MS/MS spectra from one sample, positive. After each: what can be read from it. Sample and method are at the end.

MsmsSpectrum(Id=1, PrecMz=132.1020, Charge="1+", peakList=[(69.070, 10, "C5H9+"), (71.049, 8, "C4H7O+"), (86.096, 100, "C5H12N+"), (87.100, 4), (90.055, 4, "C3H8NO2+"), (91.054, 4), (97.028, 4), (105.070, 20), (113.059, 3), (132.102, 23, "C6H14NO2+ (precursor)")])
Call: Likely formula C6H13NO2 ([M+H]+, ion C6H14NO2+). Class: Carboxylic acids and derivatives. Estimated probability 0.97. Observed at 21 s.
Structure candidates for C6H13NO2 [M+H]+, most likely first: Leucine, CC(C)CC(N)C(=O)O: 0.15; Isoleucine, CCC(C)C(N)C(=O)O: 0.04; Norleucine, CCCCC(N)C(=O)O: 0.04; none of these: 0.77

MsmsSpectrum(Id=2, PrecMz=111.0441, Charge="1+", peakList=[(55.018, 36, "C3H3O+"), (55.055, 40, "C4H7+"), (65.039, 40, "C5H5+"), (67.054, 100, "C5H7+"), (83.049, 92, "C5H7O+"), (83.060, 34), (91.054, 9), (93.033, 20, "C6H5O+"), (93.070, 25), (111.044, 93, "C6H7O2+ (precursor)")])
Call: Composition C6H7O2+; not identified further. Estimated probability 0.98. Observed at 17 s.

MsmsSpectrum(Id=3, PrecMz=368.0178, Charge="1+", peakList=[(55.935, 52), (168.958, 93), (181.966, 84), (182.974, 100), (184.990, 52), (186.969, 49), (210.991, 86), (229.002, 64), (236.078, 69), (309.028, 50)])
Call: Unassigned. Observed at 21 s.

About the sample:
Source: Alternaria
MS platform: Q Exactive
Study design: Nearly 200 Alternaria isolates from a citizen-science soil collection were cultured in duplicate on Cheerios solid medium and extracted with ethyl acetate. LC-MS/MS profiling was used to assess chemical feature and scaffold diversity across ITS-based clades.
Time: 3 weeks
Method: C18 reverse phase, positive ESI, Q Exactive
Extract: ethyl acetate
Material: fungal culture extract
Title: Chemical and Genetic Fungal Diversity
